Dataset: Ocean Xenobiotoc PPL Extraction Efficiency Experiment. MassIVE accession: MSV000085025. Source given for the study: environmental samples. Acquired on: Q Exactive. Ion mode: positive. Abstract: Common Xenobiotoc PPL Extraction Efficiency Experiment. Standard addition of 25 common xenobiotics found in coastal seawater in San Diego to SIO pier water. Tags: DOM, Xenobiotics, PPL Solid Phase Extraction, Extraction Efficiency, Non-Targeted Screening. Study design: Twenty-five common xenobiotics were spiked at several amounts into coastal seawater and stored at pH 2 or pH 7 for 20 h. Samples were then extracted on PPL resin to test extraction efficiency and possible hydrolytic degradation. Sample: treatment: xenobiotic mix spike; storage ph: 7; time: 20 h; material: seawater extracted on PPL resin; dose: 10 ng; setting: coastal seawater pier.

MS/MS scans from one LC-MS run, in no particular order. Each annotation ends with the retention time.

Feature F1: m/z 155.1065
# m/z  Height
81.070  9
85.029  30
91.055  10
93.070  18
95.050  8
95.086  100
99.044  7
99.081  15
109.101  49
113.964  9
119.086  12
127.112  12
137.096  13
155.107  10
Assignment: Likely formula C9H14O2 ([M+H]+, ion C9H15O2+). It comes off at 6.8 min.
Possible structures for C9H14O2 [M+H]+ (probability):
11% 5-pent-1-enyloxolan-2-one, CCCC=CC1CCC(=O)O1
4% 5-(3-methylbut-1-enyl)oxolan-2-one, CC(C)C=CC1CCC(=O)O1
85% none of these
Assigned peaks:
155.107 precursor
137.096 C9H13O+
127.112 C8H15O+
119.086 C9H11+
109.101 C8H13+
99.081 C6H11O+
99.044 C5H7O2+
95.086 C7H11+
95.050 C6H7O+
93.070 C7H9+
91.055 C7H7+
85.029 C4H5O2+
81.070 C6H9+

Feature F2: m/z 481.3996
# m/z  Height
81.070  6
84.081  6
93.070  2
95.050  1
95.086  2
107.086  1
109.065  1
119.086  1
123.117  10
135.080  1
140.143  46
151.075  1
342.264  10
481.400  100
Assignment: Composition C28H53N2O4+; not identified further. Class: Fatty Acyls. It comes off at 6.1 min.
Assigned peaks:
481.400 precursor
140.143 C9H18N+
123.117 C9H15+
95.086 C7H11+
84.081 C5H10N+
81.070 C6H9+

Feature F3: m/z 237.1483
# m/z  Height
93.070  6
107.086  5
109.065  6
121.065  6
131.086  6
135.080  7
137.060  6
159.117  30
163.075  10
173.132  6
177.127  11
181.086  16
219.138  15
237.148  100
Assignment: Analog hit: parthenolide | C=C1C(=O)OC2C1CCC(C)=CCCC1(C)OC21 | [M+H]+ | delta -12.0000 | -C. (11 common, 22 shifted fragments) Ion C14H21O3+, neutral C14H20O3. The link is tentative. It comes off at 6.1 min.
Assigned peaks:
237.148 precursor
219.138 C14H19O2+
177.127 C12H17O+
173.132 C13H17+
163.075 C10H11O2+
159.117 C12H15+
137.060 C8H9O2+
135.080 C9H11O+
131.086 C10H11+
121.065 C8H9O+
109.065 C7H9O+
107.086 C8H11+
93.070 C7H9+

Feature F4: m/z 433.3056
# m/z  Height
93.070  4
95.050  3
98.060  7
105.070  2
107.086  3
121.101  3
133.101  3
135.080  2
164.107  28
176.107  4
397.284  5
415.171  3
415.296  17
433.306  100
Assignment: Composition C25H41N2O4+; not identified further. It comes off at 6.1 min.
Assigned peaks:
433.306 precursor
415.296 C25H39N2O3+
176.107 C11H14NO+
164.107 C10H14NO+
135.080 C9H11O+
107.086 C8H11+
105.070 C8H9+
98.060 C5H8NO+
95.050 C6H7O+
93.070 C7H9+

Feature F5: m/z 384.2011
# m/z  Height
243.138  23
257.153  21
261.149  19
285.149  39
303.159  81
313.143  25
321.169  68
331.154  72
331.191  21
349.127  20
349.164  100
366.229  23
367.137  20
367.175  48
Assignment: Likely formula C19H26O7 ([M+NH4]+, ion C19H30NO7+). It comes off at 6.1 min.
Assigned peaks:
367.175 C19H27O7+
349.164 C19H25O6+
331.154 C19H23O5+
313.143 C19H21O4+
285.149 C18H21O3+
261.149 C16H21O3+
257.153 C17H21O2+
243.138 C16H19O2+

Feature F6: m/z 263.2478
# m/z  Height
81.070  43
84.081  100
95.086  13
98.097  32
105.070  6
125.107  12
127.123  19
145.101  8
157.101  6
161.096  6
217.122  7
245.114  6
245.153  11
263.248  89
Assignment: Composition C17H31N2+; not identified further. It comes off at 6.6 min.
Assigned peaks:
263.248 precursor
127.123 C7H15N2+
125.107 C7H13N2+
105.070 C8H9+
98.097 C6H12N+
95.086 C7H11+
84.081 C5H10N+
81.070 C6H9+

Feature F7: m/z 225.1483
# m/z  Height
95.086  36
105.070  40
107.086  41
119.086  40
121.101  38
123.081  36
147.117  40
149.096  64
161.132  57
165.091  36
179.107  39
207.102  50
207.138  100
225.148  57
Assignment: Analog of 7-methylidene-10-oxo-4-propan-2-ylundec-5-enoic acid (C=C(C=CC(CCC(=O)O)C(C)C)CCC(C)=O); mass difference -28.0313, -C2H4. 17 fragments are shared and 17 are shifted. That gives C13H20O3 ([M+H]+). The scaffold is a hypothesis. It comes off at 6.2 min.
Assigned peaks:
225.148 precursor
207.138 C13H19O2+
179.107 C11H15O2+
165.091 C10H13O2+
161.132 C12H17+
149.096 C10H13O+
147.117 C11H15+
123.081 C8H11O+
119.086 C9H11+
107.086 C8H11+
105.070 C8H9+
95.086 C7H11+

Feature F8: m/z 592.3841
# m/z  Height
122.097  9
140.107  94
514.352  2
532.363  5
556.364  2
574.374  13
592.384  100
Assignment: Composition C33H54NO8+; not identified further. It comes off at 7.1 min.
Assigned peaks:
592.384 precursor
574.374 C33H52NO7+
532.363 C31H50NO6+
140.107 C8H14NO+
122.097 C8H12N+

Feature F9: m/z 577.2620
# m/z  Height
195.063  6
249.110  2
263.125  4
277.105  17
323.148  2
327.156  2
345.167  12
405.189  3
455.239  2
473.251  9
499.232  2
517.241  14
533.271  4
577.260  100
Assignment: Likely formula C28H42O11 ([M+Na]+, ion C28H42NaO11+). It comes off at 6.6 min.
Assigned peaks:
577.260 precursor
517.241 C26H38NaO9+
499.232 C26H36NaO8+
473.251 C25H38NaO7+
405.189 C20H30NaO7+
345.167 C18H26NaO5+
323.148 C15H24NaO6+
277.105 C13H18NaO5+
263.125 C13H20NaO4+
249.110 C12H18NaO4+
195.063 C8H12NaO4+

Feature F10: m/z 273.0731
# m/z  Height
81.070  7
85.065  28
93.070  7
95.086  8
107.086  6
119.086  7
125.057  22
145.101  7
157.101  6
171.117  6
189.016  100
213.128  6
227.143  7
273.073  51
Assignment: Likely formula C13H14O5 ([M+Na]+, ion C13H14NaO5+). It comes off at 5.9 min.
Assigned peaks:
273.073 precursor
189.016 C8H6NaO4+
145.101 C11H13+
125.057 C5H10NaO2+
119.086 C9H11+
107.086 C8H11+
95.086 C7H11+
93.070 C7H9+
85.065 C5H9O+
81.070 C6H9+

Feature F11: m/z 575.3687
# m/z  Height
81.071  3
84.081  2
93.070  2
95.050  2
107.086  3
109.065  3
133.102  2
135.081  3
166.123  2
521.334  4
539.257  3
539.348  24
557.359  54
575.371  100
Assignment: Likely formula C32H50N2O7 ([M+H]+, ion C32H51N2O7+). It comes off at 6.8 min.
Assigned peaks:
575.371 precursor
557.359 C32H49N2O6+
539.348 C32H47N2O5+
135.081 C9H11O+
109.065 C7H9O+
107.086 C8H11+
95.050 C6H7O+
84.081 C5H10N+
81.071 C6H9+

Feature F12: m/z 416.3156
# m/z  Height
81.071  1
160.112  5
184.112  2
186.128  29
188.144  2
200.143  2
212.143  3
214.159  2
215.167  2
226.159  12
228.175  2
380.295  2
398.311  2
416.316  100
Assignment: Composition C26H42NO3+; not identified further. It comes off at 6.3 min.
Assigned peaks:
416.316 precursor
380.295 C26H38NO+
228.175 C16H22N+
226.159 C16H20N+
214.159 C15H20N+
212.143 C15H18N+
200.143 C14H18N+
188.144 C13H18N+
186.128 C13H16N+
184.112 C13H14N+
160.112 C11H14N+
81.071 C6H9+

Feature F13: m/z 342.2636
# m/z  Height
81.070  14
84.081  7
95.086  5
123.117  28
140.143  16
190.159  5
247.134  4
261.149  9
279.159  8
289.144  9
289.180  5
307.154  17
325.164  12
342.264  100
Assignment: Composition C19H36NO4+; not identified further. Class: Fatty Acyls. It comes off at 6.4 min.
Assigned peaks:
342.264 precursor
140.143 C9H18N+
123.117 C9H15+
95.086 C7H11+
84.081 C5H10N+
81.070 C6H9+

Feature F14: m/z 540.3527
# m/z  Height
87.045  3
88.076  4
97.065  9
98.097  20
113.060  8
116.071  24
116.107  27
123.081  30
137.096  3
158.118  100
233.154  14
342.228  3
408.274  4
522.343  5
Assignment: Likely formula C29H49NO8 ([M+H]+, ion C29H50NO8+). Class: Organooxygen compounds. It comes off at 7.0 min.
Possible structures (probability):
14% Erythralosamine, CCC1OC(=O)C(C)C(O)C(C)C(OC2OC(C)CC(N(C)C)C2O)C2(C)CC(C)C3(OC1(C)C=C3C)O2 as [M+H]+
12% CCC1OC(=O)C(C)C(=O)C(C)C(OC2OC(C)CC(N(C)C)C2O)C(C)CC(C)C(=O)C(C)=CC1(C)O as [M+H]+
7% CCC(O)C(C)(O)C1OC(=O)C(C)C(O)C(C)C(OC2OC(C)CC(N(C)C)C2O)C2(C)CC(C)=C(O2)C1C as [M+H-H2O]+
67% none of these
Assigned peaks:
522.343 C29H48NO7+
233.154 C15H21O2+
158.118 C8H16NO2+
123.081 C8H11O+
116.107 C6H14NO+
116.071 C5H10NO2+
113.060 C6H9O2+
98.097 C6H12N+
97.065 C6H9O+

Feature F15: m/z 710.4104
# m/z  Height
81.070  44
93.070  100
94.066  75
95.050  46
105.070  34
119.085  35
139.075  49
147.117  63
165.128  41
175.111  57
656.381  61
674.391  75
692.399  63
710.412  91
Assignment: Composition C37H60NO12+; not identified further. It comes off at 6.0 min.
Assigned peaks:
710.412 precursor
674.391 C37H56NO10+
656.381 C37H54NO9+
175.111 C12H15O+
165.128 C11H17O+
147.117 C11H15+
139.075 C8H11O2+
119.085 C9H11+
105.070 C8H9+
95.050 C6H7O+
94.066 C6H8N+
93.070 C7H9+
81.070 C6H9+

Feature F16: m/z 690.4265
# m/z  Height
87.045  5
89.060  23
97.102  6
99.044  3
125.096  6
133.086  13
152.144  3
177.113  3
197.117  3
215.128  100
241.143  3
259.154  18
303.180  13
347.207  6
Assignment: Likely formula C31H60O15 ([M+NH4]+, ion C31H64NO15+). It comes off at 6.9 min.
Possible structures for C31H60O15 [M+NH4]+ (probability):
20% O=C(O)CCCCCCCC(=O)OCCOCCOCCOCCOCCOCCOCCOCCOCCOCCOCCO (in silico)
80% none of these
Assigned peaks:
347.207 C17H31O7+
303.180 C15H27O6+
259.154 C13H23O5+
215.128 C11H19O4+
125.096 C8H13O+
97.102 C7H13+
89.060 C4H9O2+
87.045 C4H7O2+

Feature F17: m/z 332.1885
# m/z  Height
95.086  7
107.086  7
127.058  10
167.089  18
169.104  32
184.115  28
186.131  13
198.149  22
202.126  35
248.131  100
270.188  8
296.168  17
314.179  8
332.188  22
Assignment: Likely formula C16H29NO4S ([M+H]+, ion C16H30NO4S+). It comes off at 6.9 min.
Assigned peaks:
332.188 precursor
314.179 C16H28NO3S+
296.168 C16H26NO2S+
248.131 C11H22NO3S+
202.126 C10H20NOS+
198.149 C11H20NO2+
186.131 C10H20NS+
184.115 C10H18NS+
169.104 C10H17S+
167.089 C10H15S+
127.058 C7H11S+
107.086 C8H11+
95.086 C7H11+

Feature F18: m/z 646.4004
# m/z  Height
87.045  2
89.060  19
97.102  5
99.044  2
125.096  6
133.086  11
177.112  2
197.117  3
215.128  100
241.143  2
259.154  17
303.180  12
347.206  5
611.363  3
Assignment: Likely formula C29H56O14 ([M+NH4]+, ion C29H60NO14+). It comes off at 6.8 min.
Possible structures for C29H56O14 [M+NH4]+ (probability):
16% O=C(O)CCCCCCCC(=O)OCCOCCOCCOCCOCCOCCOCCOCCOCCOCCO (in silico)
84% none of these
Assigned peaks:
303.180 C15H27O6+
259.154 C13H23O5+
215.128 C11H19O4+
125.096 C8H13O+
97.102 C7H13+
89.060 C4H9O2+

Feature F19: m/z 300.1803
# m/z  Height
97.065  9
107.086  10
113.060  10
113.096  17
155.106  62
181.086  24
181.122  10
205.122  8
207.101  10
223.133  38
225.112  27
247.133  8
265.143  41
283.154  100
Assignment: Likely formula C15H22O5 ([M+NH4]+, ion C15H26NO5+). It comes off at 6.5 min.
Assigned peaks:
283.154 C15H23O5+
265.143 C15H21O4+
247.133 C15H19O3+
225.112 C12H17O4+
223.133 C13H19O3+
207.101 C12H15O3+
205.122 C13H17O2+
181.122 C11H17O2+
181.086 C10H13O3+
155.106 C9H15O2+
113.096 C7H13O+
113.060 C6H9O2+
107.086 C8H11+
97.065 C6H9O+

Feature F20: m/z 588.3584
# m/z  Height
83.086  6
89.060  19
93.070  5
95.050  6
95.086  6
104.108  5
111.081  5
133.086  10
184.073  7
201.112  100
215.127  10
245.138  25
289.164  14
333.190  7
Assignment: Likely formula C26H50O13 ([M+NH4]+, ion C26H54NO13+). Class: Fatty Acyls. It comes off at 6.2 min.
Possible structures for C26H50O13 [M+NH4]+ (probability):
19% O=C(CCCCCCC(=O)OCCOCCOCCOCCOCCO)OCCOCCOCCOCCO (in silico)
81% none of these
Assigned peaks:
245.138 C12H21O5+
201.112 C10H17O4+
111.081 C7H11O+
95.086 C7H11+
95.050 C6H7O+
93.070 C7H9+
89.060 C4H9O2+
83.086 C6H11+

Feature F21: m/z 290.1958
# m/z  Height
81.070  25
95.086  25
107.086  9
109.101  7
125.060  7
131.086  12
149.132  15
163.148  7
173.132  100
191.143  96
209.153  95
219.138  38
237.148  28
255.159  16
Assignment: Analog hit: 2-(6-hydroxyhexyl)-3-methylidenebutanedioic acid | C=C(C(=O)O)C(CCCCCCO)C(=O)O | [M+NH4]+ | delta +42.0470 | +C3H6. 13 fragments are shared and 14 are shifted. That gives C14H24O5 ([M+NH4]+). The formula is firmer than the structure. It comes off at 6.6 min.
Assigned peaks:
255.159 C14H23O4+
237.148 C14H21O3+
219.138 C14H19O2+
209.153 C13H21O2+
191.143 C13H19O+
173.132 C13H17+
163.148 C12H19+
149.132 C11H17+
131.086 C10H11+
125.060 C7H9O2+
107.086 C8H11+
95.086 C7H11+
81.070 C6H9+

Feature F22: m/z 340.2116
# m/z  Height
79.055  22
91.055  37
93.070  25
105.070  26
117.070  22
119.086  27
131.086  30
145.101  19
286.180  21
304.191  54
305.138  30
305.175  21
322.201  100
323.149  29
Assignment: Composition C18H30NO5+; not identified further. It comes off at 6.2 min.
Assigned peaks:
322.201 C18H28NO4+
305.175 C18H25O4+
304.191 C18H26NO3+
286.180 C18H24NO2+
145.101 C11H13+
131.086 C10H11+
119.086 C9H11+
117.070 C9H9+
105.070 C8H9+
93.070 C7H9+
91.055 C7H7+
79.055 C6H7+

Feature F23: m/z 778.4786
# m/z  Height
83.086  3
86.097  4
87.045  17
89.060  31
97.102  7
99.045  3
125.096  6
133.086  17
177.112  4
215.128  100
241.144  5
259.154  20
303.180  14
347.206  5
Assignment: Likely formula C35H68O17 ([M+NH4]+, ion C35H72NO17+). It comes off at 7.0 min.
Possible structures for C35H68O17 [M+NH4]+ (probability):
22% O=C(O)CCCCCCCC(=O)OCCOCCOCCOCCOCCOCCOCCOCCOCCOCCOCCOCCOCCO (in silico)
78% none of these
Assigned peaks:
347.206 C17H31O7+
303.180 C15H27O6+
259.154 C13H23O5+
241.144 C13H21O4+
215.128 C11H19O4+
177.112 C8H17O4+
125.096 C8H13O+
97.102 C7H13+
89.060 C4H9O2+
87.045 C4H7O2+

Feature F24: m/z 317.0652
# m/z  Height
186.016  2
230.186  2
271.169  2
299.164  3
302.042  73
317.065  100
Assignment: Composition C16H13O7+; not identified further. Class: Flavonoids. It comes off at 6.5 min.
Assigned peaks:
317.065 precursor
302.042 C15H10O7+•

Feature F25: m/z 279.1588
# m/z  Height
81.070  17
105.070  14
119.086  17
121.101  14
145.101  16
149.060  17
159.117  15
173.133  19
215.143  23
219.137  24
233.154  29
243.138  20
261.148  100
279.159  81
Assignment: Level 3: related to the [M+H]+ ion of parthenolide, C=C1C(=O)OC2C1CCC(C)=CCCC1(C)OC21, with +CH2O (+30.0106 Da). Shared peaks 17, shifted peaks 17. Formula C16H22O4, [M+H]+. The scaffold is a hypothesis. It comes off at 6.5 min.
Assigned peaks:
279.159 precursor
261.148 C16H21O3+
243.138 C16H19O2+
233.154 C15H21O2+
219.137 C14H19O2+
215.143 C15H19O+
159.117 C12H15+
145.101 C11H13+
119.086 C9H11+
105.070 C8H9+
81.070 C6H9+

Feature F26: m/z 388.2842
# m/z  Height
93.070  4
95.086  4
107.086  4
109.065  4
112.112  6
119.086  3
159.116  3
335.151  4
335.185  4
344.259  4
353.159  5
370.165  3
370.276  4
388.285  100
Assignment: Composition C24H38NO3+; not identified further. It comes off at 6.1 min.
Assigned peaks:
388.285 precursor
344.259 C22H34NO2+
159.116 C12H15+
119.086 C9H11+
112.112 C7H14N+
109.065 C7H9O+
107.086 C8H11+
95.086 C7H11+
93.070 C7H9+

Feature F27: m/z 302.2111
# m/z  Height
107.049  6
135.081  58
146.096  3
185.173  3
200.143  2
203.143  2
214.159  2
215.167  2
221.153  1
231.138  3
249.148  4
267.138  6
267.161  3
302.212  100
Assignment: Composition C19H28NO2+; not identified further. It comes off at 6.0 min.
Assigned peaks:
302.212 precursor
231.138 C15H19O2+
146.096 C10H12N+
135.081 C9H11O+
107.049 C7H7O+

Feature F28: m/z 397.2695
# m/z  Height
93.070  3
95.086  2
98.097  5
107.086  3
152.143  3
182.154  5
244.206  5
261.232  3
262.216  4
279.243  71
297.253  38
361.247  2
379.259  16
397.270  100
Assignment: Likely formula C21H36N2O5 ([M+H]+, ion C21H37N2O5+). It comes off at 6.2 min.
Assigned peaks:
397.270 precursor
379.259 C21H35N2O4+
297.253 C17H33N2O2+
279.243 C17H31N2O+
262.216 C17H28NO+
261.232 C17H29N2+
244.206 C17H26N+
182.154 C11H20NO+
98.097 C6H12N+

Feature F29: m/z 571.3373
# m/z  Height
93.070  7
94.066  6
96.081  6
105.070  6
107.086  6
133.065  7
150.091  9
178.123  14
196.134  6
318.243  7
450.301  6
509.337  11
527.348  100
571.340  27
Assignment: Likely formula C32H46N2O7 ([M+H]+, ion C32H47N2O7+). It comes off at 6.8 min.
Assigned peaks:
571.340 precursor
527.348 C31H47N2O5+
509.337 C31H45N2O4+
450.301 C29H40NO3+
318.243 C20H32NO2+
196.134 C11H18NO2+
178.123 C11H16NO+
150.091 C9H12NO+
133.065 C9H9O+
107.086 C8H11+
105.070 C8H9+
96.081 C6H10N+
94.066 C6H8N+
93.070 C7H9+

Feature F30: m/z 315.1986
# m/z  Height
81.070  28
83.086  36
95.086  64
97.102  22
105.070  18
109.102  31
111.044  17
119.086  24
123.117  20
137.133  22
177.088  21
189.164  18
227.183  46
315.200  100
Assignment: The ion is best explained as C17H31O3S+. It comes off at 5.9 min.
Assigned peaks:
315.200 precursor
227.183 C14H27S+
189.164 C14H21+
137.133 C10H17+
123.117 C9H15+
119.086 C9H11+
111.044 C6H7O2+
109.102 C8H13+
105.070 C8H9+
97.102 C7H13+
95.086 C7H11+
83.086 C6H11+
81.070 C6H9+

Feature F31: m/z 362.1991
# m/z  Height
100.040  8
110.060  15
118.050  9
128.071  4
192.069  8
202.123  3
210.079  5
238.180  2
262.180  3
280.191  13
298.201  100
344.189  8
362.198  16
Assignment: Formula C17H31NO5S ([M+H]+), rings plus double bonds: 3. No structure assigned. It comes off at 6.1 min.
Assigned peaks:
362.198 precursor
344.189 C17H30NO4S+
298.201 C16H28NO4+
280.191 C16H26NO3+
210.079 C7H16NO4S+
192.069 C7H14NO3S+
128.071 C6H10NO2+
118.050 C4H8NO3+
110.060 C6H8NO+
100.040 C4H6NO2+

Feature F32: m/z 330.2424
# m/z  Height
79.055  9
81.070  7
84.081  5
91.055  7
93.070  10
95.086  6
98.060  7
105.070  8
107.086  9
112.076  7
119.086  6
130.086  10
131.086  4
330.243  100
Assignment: Composition C21H32NO2+; not identified further. It comes off at 6.7 min.
Assigned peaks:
330.243 precursor
131.086 C10H11+
130.086 C6H12NO2+
119.086 C9H11+
112.076 C6H10NO+
107.086 C8H11+
105.070 C8H9+
98.060 C5H8NO+
95.086 C7H11+
93.070 C7H9+
91.055 C7H7+
84.081 C5H10N+
81.070 C6H9+
79.055 C6H7+
